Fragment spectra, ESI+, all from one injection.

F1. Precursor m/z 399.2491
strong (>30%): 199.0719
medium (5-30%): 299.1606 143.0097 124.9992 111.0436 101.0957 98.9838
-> Formula C18H39O7P, ion [M+H]+. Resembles Tri(butoxyethyl)phosphate (CCCCOCCOP(=O)(OCCOCCCC)OCCOCCCC) but not peak for peak; possibly an isomer. Class: Organic acids and derivatives > Organic phosphoric acids and derivatives. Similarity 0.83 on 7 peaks. Retention time: 11.4 min.
Fragment ions: 98.9838 H4O4P+; 101.0957 C6H13O+; 124.9992 C2H6O4P+; 143.0097 C2H8O5P+; 199.0719 C6H16O5P+; 299.1606 C12H28O6P+

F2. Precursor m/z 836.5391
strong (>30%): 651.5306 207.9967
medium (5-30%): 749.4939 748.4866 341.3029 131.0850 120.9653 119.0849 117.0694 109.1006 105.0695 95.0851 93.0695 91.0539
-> Level 3: PS 40:6 | C46H78NO10P | [M+H]+. Retention time: 11.5 min.
Fragment ions: 91.0539 C7H7+; 93.0695 C7H9+; 95.0851 C7H11+; 105.0695 C8H9+; 109.1006 C8H13+; 117.0694 C9H9+; 119.0849 C9H11+; 131.0850 C10H11+; 341.3029 C21H41O3+; 748.4866 C42H71NO8P+ (C4H8O2 lost)

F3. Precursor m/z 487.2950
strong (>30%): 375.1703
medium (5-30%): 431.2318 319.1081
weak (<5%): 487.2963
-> C29H44O4P+; most likely C29H43O4P as [M+H]+. No structure assigned. Likely class: Organic phosphoric acids and derivatives. Retention time: 12.3 min.
Possible structures for C29H43O4P [M+H]+ (probability): CC(C)(C)c1cc2c(c(C(C)(C)C)c1)OP(=O)(O)Oc1c(cc(C(C)(C)C)cc1C(C)(C)C)C2 0.44; CC(C)(C)c1ccc2c(C(C)(C)C)c1Cc1c(C(C)(C)C)ccc(c1C(C)(C)C)OP(=O)(O)O2 0.04; COP1(=O)Oc2c(cc(C(C)(C)C)cc2C(C)(C)C)-c2cc(C(C)(C)C)cc(C(C)(C)C)c2O1 0.04; CC(C)(C)c1cc2c(c(C(C)(C)C)c1)Cc1c(cc(C(C)(C)C)cc1C(C)(C)C)OP(=O)(O)O2 0.04; none of these 0.44
Fragment ions: 319.1081 C17H20O4P+; 375.1703 C21H28O4P+; 431.2318 C25H36O4P+ (C4H8 lost); 487.2963 precursor

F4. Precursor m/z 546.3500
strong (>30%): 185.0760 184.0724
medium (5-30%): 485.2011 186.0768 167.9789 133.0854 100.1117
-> lysophosphatidylcholine; LPC 20:3; C28H52NO7P; [M+H]+. Double-bond position and branching are not determined. Retention time: 12.8 min.
Fragment ions: 100.1117 C6H14N+; 184.0724 C5H15NO4P+

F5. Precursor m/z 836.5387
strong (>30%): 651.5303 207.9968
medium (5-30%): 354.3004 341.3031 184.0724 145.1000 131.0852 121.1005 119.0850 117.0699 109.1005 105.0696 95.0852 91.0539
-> Lipid: PS 40:6 (C46H78NO10P, [M+H]+). Only the total of carbons and double bonds is known. Retention time: 13.0 min.
Fragment ions: 91.0539 C7H7+; 95.0852 C7H11+; 105.0696 C8H9+; 109.1005 C8H13+; 117.0699 C9H9+; 119.0850 C9H11+; 121.1005 C9H13+; 131.0852 C10H11+; 145.1000 C11H13+; 341.3031 C21H41O3+; 354.3004 C21H40NO3+

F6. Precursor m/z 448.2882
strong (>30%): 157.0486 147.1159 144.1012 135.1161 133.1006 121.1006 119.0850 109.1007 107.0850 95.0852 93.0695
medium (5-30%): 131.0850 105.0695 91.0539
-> Ion formula probably C22H42NO8+. Retention time: 13.3 min.
Fragment ions: 91.0539 C7H7+; 93.0695 C7H9+; 95.0852 C7H11+; 105.0695 C8H9+; 107.0850 C8H11+; 109.1007 C8H13+; 119.0850 C9H11+; 121.1006 C9H13+; 131.0850 C10H11+; 133.1006 C10H13+; 135.1161 C10H15+; 144.1012 C7H14NO2+; 147.1159 C11H15+; 157.0486 C7H9O4+

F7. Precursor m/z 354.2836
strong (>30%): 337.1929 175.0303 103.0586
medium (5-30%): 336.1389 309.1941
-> No annotation. Retention time: 14.0 min.

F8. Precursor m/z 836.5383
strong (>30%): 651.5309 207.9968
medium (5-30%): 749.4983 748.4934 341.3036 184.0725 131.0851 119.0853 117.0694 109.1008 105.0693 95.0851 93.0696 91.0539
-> Lipid: PS 40:6 (C46H78NO10P, [M+H]+). Retention time: 14.1 min.
Fragment ions: 91.0539 C7H7+; 93.0696 C7H9+; 95.0851 C7H11+; 105.0693 C8H9+; 109.1008 C8H13+; 117.0694 C9H9+; 119.0853 C9H11+; 131.0851 C10H11+; 341.3036 C21H41O3+

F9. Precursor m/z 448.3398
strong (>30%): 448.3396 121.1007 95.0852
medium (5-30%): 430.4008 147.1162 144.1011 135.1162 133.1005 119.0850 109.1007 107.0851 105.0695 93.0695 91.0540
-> The ion is C27H46NO4+. Retention time: 14.7 min.
Fragment ions: 91.0540 C7H7+; 93.0695 C7H9+; 95.0852 C7H11+; 105.0695 C8H9+; 107.0851 C8H11+; 109.1007 C8H13+; 119.0850 C9H11+; 121.1007 C9H13+; 133.1005 C10H13+; 135.1162 C10H15+; 144.1011 C7H14NO2+; 147.1162 C11H15+; 448.3396 precursor

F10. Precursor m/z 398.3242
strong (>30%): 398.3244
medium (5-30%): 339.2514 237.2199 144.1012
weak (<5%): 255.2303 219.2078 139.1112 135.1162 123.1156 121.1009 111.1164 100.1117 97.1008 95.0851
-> The ion is C23H44NO4+. Likely class: Fatty Acyls. Retention time: 14.9 min.
Fragment ions: 95.0851 C7H11+; 97.1008 C7H13+; 100.1117 C6H14N+; 111.1164 C8H15+; 121.1009 C9H13+; 123.1156 C9H15+; 135.1162 C10H15+; 139.1112 C9H15O+; 144.1012 C7H14NO2+; 237.2199 C16H29O+; 255.2303 C16H31O2+; 339.2514 C20H35O4+ (C3H9N lost); 398.3244 precursor

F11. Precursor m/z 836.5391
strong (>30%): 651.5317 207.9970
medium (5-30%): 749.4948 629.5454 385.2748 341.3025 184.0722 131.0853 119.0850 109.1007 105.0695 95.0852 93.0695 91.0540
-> phosphatidylserine; PS 40:6; C46H78NO10P; [M+H]+. Retention time: 15.1 min.
Fragment ions: 91.0540 C7H7+; 93.0695 C7H9+; 95.0852 C7H11+; 105.0695 C8H9+; 109.1007 C8H13+; 119.0850 C9H11+; 131.0853 C10H11+; 341.3025 C21H41O3+; 629.5454 C41H73O4+

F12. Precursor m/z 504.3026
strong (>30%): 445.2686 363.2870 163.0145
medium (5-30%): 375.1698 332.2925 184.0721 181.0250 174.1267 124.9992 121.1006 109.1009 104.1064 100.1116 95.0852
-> The ion is C25H47NO7P+. Likely class: Glycerophospholipids. Retention time: 15.7 min.
Fragment ions: 95.0852 C7H11+; 100.1116 C6H14N+; 104.1064 C5H14NO+; 109.1009 C8H13+; 121.1006 C9H13+; 124.9992 C2H6O4P+; 163.0145 C5H8O4P+; 174.1267 C12H16N+; 181.0250 C5H10O5P+; 184.0721 C5H15NO4P+; 332.2925 C22H38NO+; 363.2870 C23H39O3+; 445.2686 C23H42O6P+ (C2H5NO lost)

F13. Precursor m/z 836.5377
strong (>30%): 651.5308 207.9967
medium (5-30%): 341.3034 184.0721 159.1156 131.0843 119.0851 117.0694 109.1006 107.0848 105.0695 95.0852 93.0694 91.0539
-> Lipid: PS 40:6 (C46H78NO10P, [M+H]+). Retention time: 16.4 min.
Fragment ions: 91.0539 C7H7+; 93.0694 C7H9+; 95.0852 C7H11+; 105.0695 C8H9+; 107.0848 C8H11+; 109.1006 C8H13+; 117.0694 C9H9+; 119.0851 C9H11+; 131.0843 C10H11+; 159.1156 C12H15+; 341.3034 C21H41O3+

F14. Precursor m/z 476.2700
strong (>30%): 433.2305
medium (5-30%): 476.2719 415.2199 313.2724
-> C21H44NNaO7P+; most likely C21H44NO7P as [M+Na]+. No structure assigned. Likely class: Glycerophospholipids. Retention time: 16.5 min.
Fragment ions: 313.2724 C19H37O3+; 415.2199 C19H37NaO6P+ (C2H7NO lost); 433.2305 C19H39NaO7P+ (C2H5N lost); 476.2719 precursor

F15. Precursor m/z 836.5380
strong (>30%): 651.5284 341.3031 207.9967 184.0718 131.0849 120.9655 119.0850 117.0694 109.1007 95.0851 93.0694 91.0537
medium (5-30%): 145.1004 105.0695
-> phosphatidylserine; PS 40:6; C46H78NO10P; [M+H]+. Retention time: 17.5 min.
Fragment ions: 91.0537 C7H7+; 93.0694 C7H9+; 95.0851 C7H11+; 105.0695 C8H9+; 109.1007 C8H13+; 117.0694 C9H9+; 119.0850 C9H11+; 131.0849 C10H11+; 145.1004 C11H13+; 341.3031 C21H41O3+

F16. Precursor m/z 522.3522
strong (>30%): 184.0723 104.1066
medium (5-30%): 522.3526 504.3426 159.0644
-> Fragments are those of a lysophosphatidylcholine. Mass fits LPC 18:1, C26H52NO7P, as [M+H]+. Retention time: 17.8 min.
Fragment ions: 104.1066 C5H14NO+; 159.0644 C7H11O4+; 184.0723 C5H15NO4P+; 504.3426 C26H51NO6P+ (H2O lost); 522.3526 precursor

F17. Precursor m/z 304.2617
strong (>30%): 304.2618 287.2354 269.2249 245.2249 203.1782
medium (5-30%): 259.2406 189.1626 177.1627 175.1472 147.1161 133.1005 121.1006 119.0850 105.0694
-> The ion is C20H34NO+. Likely class: Fatty Acyls. Retention time: 18.1 min.
Fragment ions: 105.0694 C8H9+; 119.0850 C9H11+; 121.1006 C9H13+; 133.1005 C10H13+; 147.1161 C11H15+; 175.1472 C13H19+; 177.1627 C13H21+; 189.1626 C14H21+; 203.1782 C15H23+; 245.2249 C18H29+ (C2H5NO lost); 259.2406 C19H31+ (CH3NO lost); 269.2249 C20H29+ (H2O + NH3 lost); 287.2354 C20H31O+ (NH3 lost); 304.2618 precursor

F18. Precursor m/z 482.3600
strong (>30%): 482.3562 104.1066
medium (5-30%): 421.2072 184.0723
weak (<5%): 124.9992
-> LPC O-16:0, C24H52NO6P, [M+H]+ (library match). Ambiguous: PC O-16:0 fits too. (ether lysophosphatidylcholine). Retention time: 18.3 min.
Fragment ions: 104.1066 C5H14NO+; 124.9992 C2H6O4P+; 184.0723 C5H15NO4P+; 482.3562 precursor

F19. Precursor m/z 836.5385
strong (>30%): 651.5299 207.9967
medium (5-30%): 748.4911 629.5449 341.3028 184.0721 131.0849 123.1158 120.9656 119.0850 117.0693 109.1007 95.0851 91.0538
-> Fragments are those of a phosphatidylserine. Mass fits PS 40:6, C46H78NO10P, as [M+H]+. Only the total of carbons and double bonds is known. Retention time: 18.5 min.
Fragment ions: 91.0538 C7H7+; 95.0851 C7H11+; 109.1007 C8H13+; 117.0693 C9H9+; 119.0850 C9H11+; 123.1158 C9H15+; 131.0849 C10H11+; 341.3028 C21H41O3+; 629.5449 C41H73O4+; 748.4911 C42H71NO8P+ (C4H8O2 lost)

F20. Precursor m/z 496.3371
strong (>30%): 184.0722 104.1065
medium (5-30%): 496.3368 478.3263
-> lysophosphatidylcholine; LPC 16:0; C24H50NO7P; [M+H]+. Retention time: 18.9 min.
Fragment ions: 104.1065 C5H14NO+; 184.0722 C5H15NO4P+; 478.3263 C24H49NO6P+ (H2O lost); 496.3368 precursor

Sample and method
Organism or sample type: Mus musculus
Mass spectrometer: LTQ Orbitrap Velos
Time: 7 days
Method: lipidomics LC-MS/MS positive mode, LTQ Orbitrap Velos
Material: lung
Project: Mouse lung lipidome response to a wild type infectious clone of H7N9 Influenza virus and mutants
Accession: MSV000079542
